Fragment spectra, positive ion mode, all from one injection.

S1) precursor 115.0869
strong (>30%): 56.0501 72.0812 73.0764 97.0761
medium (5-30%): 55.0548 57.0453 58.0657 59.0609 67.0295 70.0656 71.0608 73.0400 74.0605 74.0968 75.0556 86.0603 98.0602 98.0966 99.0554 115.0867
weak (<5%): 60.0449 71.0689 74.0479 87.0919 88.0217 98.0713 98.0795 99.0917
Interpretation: Likely formula C5H10N2O ([M+H]+, ion C5H11N2O+). Observed at 7.3 min.
Peak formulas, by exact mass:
- 115.0867 C5H11N2O+ (precursor)
- 99.0554 C4H7N2O+ loss of CH4
- 98.0602 C5H8NO+ loss of NH3
- 97.0761 C5H9N2+ loss of H2O
- 86.0603 C4H8NO+ loss of CH3N
- 75.0556 C2H7N2O+ loss of C3H4
- 74.0605 C3H8NO+ loss of C2H3N
- 73.0764 C3H9N2+ loss of C2H2O
- 73.0400 C2H5N2O+ loss of C3H6
- 72.0812 C4H10N+ loss of HNCO
- 71.0608 C3H7N2+ loss of C2H4O
- 70.0656 C4H8N+ loss of CH3NO
- 67.0295 C3H3N2+ loss of C2H8O
- 60.0449 C2H6NO+ loss of C3H5N
- 59.0609 C2H7N2+ loss of C3H4O
- 58.0657 C3H8N+ loss of C2H3NO
- 57.0453 C2H5N2+ loss of C3H6O
- 56.0501 C3H6N+ loss of C2H5NO
- 55.0548 C4H7+ loss of CH4N2O

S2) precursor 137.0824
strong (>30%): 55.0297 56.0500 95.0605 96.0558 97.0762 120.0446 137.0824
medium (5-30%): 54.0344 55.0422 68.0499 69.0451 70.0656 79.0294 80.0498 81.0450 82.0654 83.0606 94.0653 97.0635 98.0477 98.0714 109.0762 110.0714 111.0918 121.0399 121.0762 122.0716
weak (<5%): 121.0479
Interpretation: The ion is C6H9N4+. Observed at 7.3 min.
Peak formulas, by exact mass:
- 137.0824 C6H9N4+ (precursor)
- 110.0714 C5H8N3+ loss of HCN
- 98.0714 C4H8N3+ loss of C2HN
- 97.0762 C5H9N2+ loss of CN2
- 96.0558 C4H6N3+ loss of C2H3N
- 95.0605 C5H7N2+ loss of CH2N2
- 83.0606 C4H7N2+ loss of C2H2N2
- 82.0654 C5H8N+ loss of CHN3
- 81.0450 C4H5N2+ loss of C2H4N2
- 80.0498 C5H6N+ loss of CH3N3
- 79.0294 C4H3N2+ loss of C2H6N2
- 70.0656 C4H8N+ loss of C2HN3
- 69.0451 C3H5N2+ loss of C3H4N2
- 68.0499 C4H6N+ loss of C2H3N3
- 56.0500 C3H6N+ loss of C3H3N3
- 55.0297 C2H3N2+ loss of C4H6N2
- 54.0344 C3H4N+ loss of C3H5N3

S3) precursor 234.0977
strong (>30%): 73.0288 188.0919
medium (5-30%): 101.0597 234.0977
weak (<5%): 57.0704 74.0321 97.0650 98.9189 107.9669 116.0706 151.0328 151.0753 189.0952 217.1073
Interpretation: The ion is C9H16NO6+. Observed at 6.9 min.
Peak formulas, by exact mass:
- 234.0977 C9H16NO6+ (precursor)
- 188.0919 C8H14NO4+ loss of CH2O2
- 101.0597 C5H9O2+
- 73.0288 C3H5O2+
Possible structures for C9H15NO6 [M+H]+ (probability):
- 2-[bis(2-formyloxyethyl)amino]ethyl formate, O=COCCN(CCOC=O)CCOC=O: 42%
- 3-[bis(2-formyloxyethyl)amino]propanoic acid, O=COCCN(CCOC=O)CCC(=O)O: 5%
- 3-[bis(2-carboxyethyl)amino]propanoic acid, O=C(O)CCN(CCC(=O)O)CCC(=O)O: 4%
- not listed: 49%

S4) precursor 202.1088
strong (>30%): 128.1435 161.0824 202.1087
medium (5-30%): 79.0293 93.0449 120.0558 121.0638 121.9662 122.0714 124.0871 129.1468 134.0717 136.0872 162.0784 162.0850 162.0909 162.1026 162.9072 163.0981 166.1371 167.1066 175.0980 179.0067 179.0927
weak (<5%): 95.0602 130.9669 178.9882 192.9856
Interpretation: The ion is C10H12N5+. Observed at 7.3 min.
Peak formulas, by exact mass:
- 202.1087 C10H12N5+ (precursor)
- 175.0980 C9H11N4+ loss of HCN
- 163.0981 C8H11N4+ loss of C2HN
- 162.1026 C9H12N3+ loss of CN2
- 162.0784 C7H8N5+ loss of C3H4
- 161.0824 C8H9N4+ loss of C2H3N
- 136.0872 C7H10N3+ loss of C3H2N2
- 134.0717 C7H8N3+ loss of C3H4N2
- 124.0871 C6H10N3+ loss of C4H2N2
- 122.0714 C6H8N3+ loss of C4H4N2
- 120.0558 C6H6N3+ loss of C4H6N2
- 95.0602 C5H7N2+
- 93.0449 C5H5N2+
- 79.0293 C4H3N2+

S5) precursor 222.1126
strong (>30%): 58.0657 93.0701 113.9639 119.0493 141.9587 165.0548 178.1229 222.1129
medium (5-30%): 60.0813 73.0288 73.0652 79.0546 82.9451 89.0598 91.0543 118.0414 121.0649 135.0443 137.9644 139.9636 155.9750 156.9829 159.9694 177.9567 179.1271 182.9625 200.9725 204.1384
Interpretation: The ion is C12H16NO3+. Observed at 7.1 min.
Peak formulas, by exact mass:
- 222.1129 C12H16NO3+ (precursor)
- 178.1229 C11H16NO+ loss of CO2
- 165.0548 C9H9O3+ loss of C3H7N
- 135.0443 C8H7O2+ loss of C4H9NO
- 121.0649 C8H9O+
- 119.0493 C8H7O+
- 118.0414 C8H6O+•
- 93.0701 C7H9+
- 91.0543 C7H7+
- 79.0546 C6H7+
- 73.0652 C4H9O+
- 73.0288 C3H5O2+
- 60.0813 C3H10N+
- 58.0657 C3H8N+

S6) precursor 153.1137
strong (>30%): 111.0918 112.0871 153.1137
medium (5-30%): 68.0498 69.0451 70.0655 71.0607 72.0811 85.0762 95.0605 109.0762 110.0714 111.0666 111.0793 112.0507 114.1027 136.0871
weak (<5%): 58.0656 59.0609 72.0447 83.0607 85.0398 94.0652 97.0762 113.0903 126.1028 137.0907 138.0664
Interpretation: The ion is C7H13N4+. Observed at 7.2 min.
Peak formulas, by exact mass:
- 153.1137 C7H13N4+ (precursor)
- 136.0871 C7H10N3+ loss of NH3
- 114.1027 C5H12N3+ loss of C2HN
- 112.0871 C5H10N3+ loss of C2H3N
- 111.0918 C6H11N2+ loss of CH2N2
- 111.0666 C4H7N4+ loss of C3H6
- 110.0714 C5H8N3+ loss of C2H5N
- 109.0762 C6H9N2+ loss of CH4N2
- 97.0762 C5H9N2+ loss of C2H4N2
- 95.0605 C5H7N2+ loss of C2H6N2
- 85.0762 C4H9N2+ loss of C3H4N2
- 83.0607 C4H7N2+ loss of C3H6N2
- 72.0811 C4H10N+ loss of C3H3N3
- 71.0607 C3H7N2+ loss of C4H6N2
- 70.0655 C4H8N+ loss of C3H5N3
- 69.0451 C3H5N2+ loss of C4H8N2
- 68.0498 C4H6N+ loss of C3H7N3
- 59.0609 C2H7N2+ loss of C5H6N2

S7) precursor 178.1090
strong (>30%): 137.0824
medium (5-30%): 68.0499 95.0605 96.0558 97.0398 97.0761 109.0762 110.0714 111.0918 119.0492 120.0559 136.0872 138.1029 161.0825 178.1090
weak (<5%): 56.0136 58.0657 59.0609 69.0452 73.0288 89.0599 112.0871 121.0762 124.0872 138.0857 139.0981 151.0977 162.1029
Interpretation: The ion is C8H12N5+. Observed at 7.2 min.
Peak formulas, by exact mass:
- 178.1090 C8H12N5+ (precursor)
- 161.0825 C8H9N4+ loss of NH3
- 139.0981 C6H11N4+ loss of C2HN
- 138.1029 C7H12N3+ loss of CN2
- 137.0824 C6H9N4+ loss of C2H3N
- 136.0872 C7H10N3+ loss of CH2N2
- 120.0559 C6H6N3+ loss of C2H6N2
- 112.0871 C5H10N3+ loss of C3H2N2
- 111.0918 C6H11N2+ loss of C2HN3
- 110.0714 C5H8N3+ loss of C3H4N2
- 109.0762 C6H9N2+ loss of C2H3N3
- 97.0761 C5H9N2+ loss of C3H3N3
- 96.0558 C4H6N3+ loss of C4H6N2
- 95.0605 C5H7N2+ loss of C3H5N3
- 68.0499 C4H6N+

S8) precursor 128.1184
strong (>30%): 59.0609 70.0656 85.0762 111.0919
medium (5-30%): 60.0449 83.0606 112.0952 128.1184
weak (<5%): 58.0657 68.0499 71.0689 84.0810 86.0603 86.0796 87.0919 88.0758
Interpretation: The ion is C6H14N3+. Observed at 7.1 min.
Peak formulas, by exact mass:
- 128.1184 C6H14N3+ (precursor)
- 111.0919 C6H11N2+ loss of NH3
- 87.0919 C4H11N2+ loss of C2H3N
- 85.0762 C4H9N2+ loss of C2H5N
- 83.0606 C4H7N2+ loss of C2H7N
- 70.0656 C4H8N+ loss of C2H6N2
- 59.0609 C2H7N2+ loss of C4H7N
Possible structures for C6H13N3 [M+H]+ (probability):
- 2-(2-methyl-4,5-dihydroimidazol-1-yl)ethanamine, CC1=NCCN1CCN: 10%
- not listed: 90%

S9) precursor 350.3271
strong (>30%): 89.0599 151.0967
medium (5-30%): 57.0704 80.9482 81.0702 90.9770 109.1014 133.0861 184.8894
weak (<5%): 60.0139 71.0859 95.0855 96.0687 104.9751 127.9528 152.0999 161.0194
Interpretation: Likely formula C19H40O4 ([M+NH4]+, ion C19H44NO4+). Observed at 7.0 min.
Peak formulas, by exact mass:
- 151.0967 C6H15O4+
- 109.1014 C8H13+
- 95.0855 C7H11+
- 81.0702 C6H9+
- 57.0704 C4H9+
Possible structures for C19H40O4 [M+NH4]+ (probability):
- 2-[2-(2-tridecoxyethoxy)ethoxy]ethanol, CCCCCCCCCCCCCOCCOCCOCCO: 50%
- 2-[2-(2-tridecan-2-yloxyethoxy)ethoxy]ethanol, CCCCCCCCCCCC(C)OCCOCCOCCO: 9%
- not listed: 41%

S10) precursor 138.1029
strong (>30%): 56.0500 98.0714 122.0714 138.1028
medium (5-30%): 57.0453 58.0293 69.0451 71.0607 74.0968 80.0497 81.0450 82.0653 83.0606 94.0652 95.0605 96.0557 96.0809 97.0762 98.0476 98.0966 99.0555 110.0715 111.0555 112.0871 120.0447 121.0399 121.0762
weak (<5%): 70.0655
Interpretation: The ion is C7H12N3+. Observed at 7.2 min.
Peak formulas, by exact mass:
- 138.1028 C7H12N3+ (precursor)
- 122.0714 C6H8N3+ loss of CH4
- 121.0762 C7H9N2+ loss of NH3
- 112.0871 C5H10N3+ loss of C2H2
- 110.0715 C5H8N3+ loss of C2H4
- 98.0966 C6H12N+ loss of CN2
- 98.0714 C4H8N3+ loss of C3H4
- 97.0762 C5H9N2+ loss of C2H3N
- 96.0809 C6H10N+ loss of CH2N2
- 96.0557 C4H6N3+ loss of C3H6
- 95.0605 C5H7N2+ loss of C2H5N
- 94.0652 C6H8N+ loss of CH4N2
- 83.0606 C4H7N2+ loss of C3H5N
- 82.0653 C5H8N+ loss of C2H4N2
- 81.0450 C4H5N2+ loss of C3H7N
- 80.0497 C5H6N+ loss of C2H6N2
- 71.0607 C3H7N2+ loss of C4H5N
- 70.0655 C4H8N+ loss of C3H4N2
- 69.0451 C3H5N2+ loss of C4H7N
- 57.0453 C2H5N2+ loss of C5H7N
- 56.0500 C3H6N+ loss of C4H6N2

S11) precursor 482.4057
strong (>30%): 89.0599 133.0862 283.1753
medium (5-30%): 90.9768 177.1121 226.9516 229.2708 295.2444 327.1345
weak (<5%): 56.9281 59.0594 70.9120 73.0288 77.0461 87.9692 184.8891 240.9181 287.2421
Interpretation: Likely formula C25H52O7 ([M+NH4]+, ion C25H56NO7+). Observed at 7.0 min.
Peak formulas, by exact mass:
- 283.1753 C12H27O7+
- 73.0288 C3H5O2+
Possible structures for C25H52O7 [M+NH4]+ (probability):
- CCCCCCCCCCCCCOCCOCCOCCOCCOCCOCCO: 28%
- CCCCCCCCCCCC(C)OCCOCCOCCOCCOCCOCCO (in silico): 6%
- not listed: 66%

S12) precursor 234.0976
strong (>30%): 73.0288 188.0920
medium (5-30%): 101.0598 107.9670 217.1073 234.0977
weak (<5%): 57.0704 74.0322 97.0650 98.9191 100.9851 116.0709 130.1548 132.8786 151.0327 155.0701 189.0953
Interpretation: The ion is C9H16NO6+. Observed at 6.7 min.
Peak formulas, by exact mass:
- 234.0977 C9H16NO6+ (precursor)
- 188.0920 C8H14NO4+ loss of CH2O2
- 116.0709 C5H10NO2+
- 101.0598 C5H9O2+
- 73.0288 C3H5O2+
Possible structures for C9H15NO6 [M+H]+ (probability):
- 2-[bis(2-formyloxyethyl)amino]ethyl formate, O=COCCN(CCOC=O)CCOC=O: 42%
- 3-[bis(2-formyloxyethyl)amino]propanoic acid, O=COCCN(CCOC=O)CCC(=O)O: 5%
- 3-[bis(2-carboxyethyl)amino]propanoic acid, O=C(O)CCN(CCC(=O)O)CCC(=O)O: 4%
- not listed: 49%

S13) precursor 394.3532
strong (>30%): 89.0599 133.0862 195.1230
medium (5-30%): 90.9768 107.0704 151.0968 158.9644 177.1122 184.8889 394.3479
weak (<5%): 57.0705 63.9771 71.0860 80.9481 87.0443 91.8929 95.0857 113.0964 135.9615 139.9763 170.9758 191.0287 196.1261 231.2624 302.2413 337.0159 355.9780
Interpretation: Likely formula C21H44O5 ([M+NH4]+, ion C21H48NO5+). Class: Organooxygen compounds. Observed at 6.8 min.
Peak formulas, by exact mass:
- 195.1230 C8H19O5+
- 151.0968 C6H15O4+
- 107.0704 C4H11O3+
- 71.0860 C5H11+
Possible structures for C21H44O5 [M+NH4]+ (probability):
- 2-[2-[2-(2-tridecoxyethoxy)ethoxy]ethoxy]ethanol, CCCCCCCCCCCCCOCCOCCOCCOCCO: 13%
- 2-[2-[2-(2-tridecan-7-yloxyethoxy)ethoxy]ethoxy]ethanol, CCCCCCC(CCCCCC)OCCOCCOCCOCCO: 6%
- CCCCCCCCCCCC(C)OCCOCCOCCOCCO (in silico): 4%
- not listed: 77%

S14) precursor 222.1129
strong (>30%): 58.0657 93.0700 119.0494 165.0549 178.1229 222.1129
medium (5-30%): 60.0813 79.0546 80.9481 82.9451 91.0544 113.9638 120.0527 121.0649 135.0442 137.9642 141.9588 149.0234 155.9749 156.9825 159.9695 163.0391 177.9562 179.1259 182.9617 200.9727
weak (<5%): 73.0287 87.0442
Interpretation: The ion is C12H16NO3+. Observed at 6.9 min.
Peak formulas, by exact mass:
- 222.1129 C12H16NO3+ (precursor)
- 178.1229 C11H16NO+ loss of CO2
- 165.0549 C9H9O3+ loss of C3H7N
- 163.0391 C9H7O3+ loss of C3H9N
- 149.0234 C8H5O3+ loss of C4H11N
- 135.0442 C8H7O2+ loss of C4H9NO
- 121.0649 C8H9O+
- 119.0494 C8H7O+
- 93.0700 C7H9+
- 91.0544 C7H7+
- 87.0442 C4H7O2+
- 79.0546 C6H7+
- 73.0287 C3H5O2+
- 60.0813 C3H10N+
- 58.0657 C3H8N+

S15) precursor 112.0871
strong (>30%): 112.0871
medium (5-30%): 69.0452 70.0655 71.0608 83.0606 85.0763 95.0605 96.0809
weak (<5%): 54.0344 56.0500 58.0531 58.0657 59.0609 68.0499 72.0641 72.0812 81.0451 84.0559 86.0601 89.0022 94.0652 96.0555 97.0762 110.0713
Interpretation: The ion is C5H10N3+. Observed at 7.1 min.
Peak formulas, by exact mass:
- 112.0871 C5H10N3+ (precursor)
- 95.0605 C5H7N2+ loss of NH3
- 85.0763 C4H9N2+ loss of HCN
- 83.0606 C4H7N2+ loss of CH3N
- 72.0812 C4H10N+ loss of CN2
- 71.0608 C3H7N2+ loss of C2H3N
- 70.0655 C4H8N+ loss of CH2N2
- 69.0452 C3H5N2+ loss of C2H5N
- 68.0499 C4H6N+ loss of CH4N2
- 59.0609 C2H7N2+ loss of C3H3N
- 58.0657 C3H8N+ loss of C2H2N2
- 56.0500 C3H6N+ loss of C2H4N2
- 54.0344 C3H4N+ loss of C2H6N2

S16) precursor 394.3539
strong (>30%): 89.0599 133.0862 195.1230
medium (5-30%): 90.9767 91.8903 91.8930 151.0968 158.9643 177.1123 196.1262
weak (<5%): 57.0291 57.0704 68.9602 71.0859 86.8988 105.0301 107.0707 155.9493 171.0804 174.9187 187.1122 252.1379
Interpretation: Likely formula C21H44O5 ([M+NH4]+, ion C21H48NO5+). Observed at 7.2 min.
Peak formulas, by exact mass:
- 195.1230 C8H19O5+
- 151.0968 C6H15O4+
- 107.0707 C4H11O3+
Possible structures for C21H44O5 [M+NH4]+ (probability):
- 2-[2-[2-(2-tridecoxyethoxy)ethoxy]ethoxy]ethanol, CCCCCCCCCCCCCOCCOCCOCCOCCO: 13%
- 2-[2-[2-(2-tridecan-7-yloxyethoxy)ethoxy]ethoxy]ethanol, CCCCCCC(CCCCCC)OCCOCCOCCOCCO: 6%
- CCCCCCCCCCCC(C)OCCOCCOCCOCCO (in silico): 4%
- not listed: 77%

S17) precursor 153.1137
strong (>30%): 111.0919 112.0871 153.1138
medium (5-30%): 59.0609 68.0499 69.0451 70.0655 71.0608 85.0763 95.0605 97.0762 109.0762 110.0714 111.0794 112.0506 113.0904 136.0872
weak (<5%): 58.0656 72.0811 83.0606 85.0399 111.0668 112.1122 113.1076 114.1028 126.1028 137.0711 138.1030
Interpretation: The ion is C7H13N4+. Observed at 7.0 min.
Peak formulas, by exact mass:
- 153.1138 C7H13N4+ (precursor)
- 136.0872 C7H10N3+ loss of NH3
- 114.1028 C5H12N3+ loss of C2HN
- 112.0871 C5H10N3+ loss of C2H3N
- 111.0919 C6H11N2+ loss of CH2N2
- 110.0714 C5H8N3+ loss of C2H5N
- 109.0762 C6H9N2+ loss of CH4N2
- 97.0762 C5H9N2+ loss of C2H4N2
- 95.0605 C5H7N2+ loss of C2H6N2
- 85.0763 C4H9N2+ loss of C3H4N2
- 72.0811 C4H10N+ loss of C3H3N3
- 71.0608 C3H7N2+ loss of C4H6N2
- 70.0655 C4H8N+ loss of C3H5N3
- 69.0451 C3H5N2+ loss of C4H8N2
- 68.0499 C4H6N+ loss of C3H7N3
- 59.0609 C2H7N2+ loss of C5H6N2

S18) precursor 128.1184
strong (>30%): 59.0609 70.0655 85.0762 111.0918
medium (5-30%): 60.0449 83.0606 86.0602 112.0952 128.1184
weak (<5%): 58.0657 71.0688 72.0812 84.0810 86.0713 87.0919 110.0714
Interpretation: The ion is C6H14N3+. Observed at 7.2 min.
Peak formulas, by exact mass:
- 128.1184 C6H14N3+ (precursor)
- 111.0918 C6H11N2+ loss of NH3
- 85.0762 C4H9N2+ loss of C2H5N
- 83.0606 C4H7N2+ loss of C2H7N
- 70.0655 C4H8N+ loss of C2H6N2
- 59.0609 C2H7N2+ loss of C4H7N
- 58.0657 C3H8N+ loss of C3H6N2
Possible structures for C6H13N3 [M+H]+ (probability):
- 2-(2-methyl-4,5-dihydroimidazol-1-yl)ethanamine, CC1=NCCN1CCN: 10%
- not listed: 90%

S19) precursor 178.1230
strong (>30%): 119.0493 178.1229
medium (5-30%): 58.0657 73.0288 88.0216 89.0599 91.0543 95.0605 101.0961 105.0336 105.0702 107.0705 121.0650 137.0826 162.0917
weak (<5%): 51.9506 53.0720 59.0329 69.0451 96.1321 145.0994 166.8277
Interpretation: Likely formula C11H15NO ([M+H]+, ion C11H16NO+). Observed at 6.9 min.
Peak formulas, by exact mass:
- 178.1229 C11H16NO+ (precursor)
- 162.0917 C10H12NO+ loss of CH4
- 137.0826 C8H11NO+•
- 121.0650 C8H9O+ loss of C3H7N
- 119.0493 C8H7O+ loss of C3H9N
- 105.0702 C8H9+ loss of C3H7NO
- 105.0336 C7H5O+ loss of C4H11N
- 101.0961 C6H13O+ loss of C5H3N
- 91.0543 C7H7+ loss of C4H9NO
- 58.0657 C3H8N+

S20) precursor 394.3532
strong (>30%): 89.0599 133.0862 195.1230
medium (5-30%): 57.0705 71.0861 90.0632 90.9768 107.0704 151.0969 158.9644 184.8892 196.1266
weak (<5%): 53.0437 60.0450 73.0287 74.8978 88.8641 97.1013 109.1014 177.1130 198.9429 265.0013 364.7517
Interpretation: Likely formula C21H44O5 ([M+NH4]+, ion C21H48NO5+). Observed at 7.0 min.
Peak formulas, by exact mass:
- 195.1230 C8H19O5+
- 151.0969 C6H15O4+
- 107.0704 C4H11O3+
- 71.0861 C5H11+
- 57.0705 C4H9+
Possible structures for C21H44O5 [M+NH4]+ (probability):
- 2-[2-[2-(2-tridecoxyethoxy)ethoxy]ethoxy]ethanol, CCCCCCCCCCCCCOCCOCCOCCOCCO: 13%
- 2-[2-[2-(2-tridecan-7-yloxyethoxy)ethoxy]ethoxy]ethanol, CCCCCCC(CCCCCC)OCCOCCOCCOCCO: 6%
- CCCCCCCCCCCC(C)OCCOCCOCCOCCO (in silico): 4%
- not listed: 77%

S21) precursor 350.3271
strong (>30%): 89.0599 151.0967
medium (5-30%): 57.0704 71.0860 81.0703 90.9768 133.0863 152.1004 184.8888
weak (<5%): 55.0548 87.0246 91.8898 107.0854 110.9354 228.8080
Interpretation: Likely formula C19H40O4 ([M+NH4]+, ion C19H44NO4+). Observed at 6.8 min.
Peak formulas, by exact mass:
- 151.0967 C6H15O4+
- 81.0703 C6H9+
- 71.0860 C5H11+
- 57.0704 C4H9+
Possible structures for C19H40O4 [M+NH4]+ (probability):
- 2-[2-(2-tridecoxyethoxy)ethoxy]ethanol, CCCCCCCCCCCCCOCCOCCOCCO: 50%
- 2-[2-(2-tridecan-2-yloxyethoxy)ethoxy]ethanol, CCCCCCCCCCCC(C)OCCOCCOCCO: 9%
- not listed: 41%

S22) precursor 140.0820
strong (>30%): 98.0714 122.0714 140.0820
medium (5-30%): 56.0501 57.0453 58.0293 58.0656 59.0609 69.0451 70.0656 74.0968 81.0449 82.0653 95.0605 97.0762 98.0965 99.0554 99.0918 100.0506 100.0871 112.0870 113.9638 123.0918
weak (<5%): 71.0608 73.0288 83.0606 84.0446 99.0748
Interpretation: The ion is C6H10N3O+. Observed at 7.2 min.
Peak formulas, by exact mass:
- 140.0820 C6H10N3O+ (precursor)
- 122.0714 C6H8N3+ loss of H2O
- 112.0870 C5H10N3+ loss of CO
- 100.0506 C3H6N3O+ loss of C3H4
- 99.0554 C4H7N2O+ loss of C2H3N
- 98.0714 C4H8N3+ loss of C2H2O
- 97.0762 C5H9N2+ loss of HNCO
- 95.0605 C5H7N2+ loss of CH3NO
- 84.0446 C4H6NO+ loss of C2H4N2
- 83.0606 C4H7N2+ loss of C2H3NO
- 82.0653 C5H8N+ loss of CH2N2O
- 81.0449 C4H5N2+ loss of C2H5NO
- 71.0608 C3H7N2+ loss of C3H3NO
- 70.0656 C4H8N+ loss of C2H2N2O
- 69.0451 C3H5N2+ loss of C3H5NO
- 59.0609 C2H7N2+ loss of C4H3NO
- 58.0656 C3H8N+ loss of C3H2N2O
- 58.0293 C2H4NO+ loss of C4H6N2
- 57.0453 C2H5N2+ loss of C4H5NO
- 56.0501 C3H6N+ loss of C3H4N2O

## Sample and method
MS platform: Q Exactive
Study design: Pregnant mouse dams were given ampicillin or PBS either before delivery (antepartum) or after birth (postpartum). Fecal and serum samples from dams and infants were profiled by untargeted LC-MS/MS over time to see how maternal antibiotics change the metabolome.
Method: C18 positive mode DDA Q Exactive
Run type: blank
Dataset: Maternal Infant Mouse Antibiotics
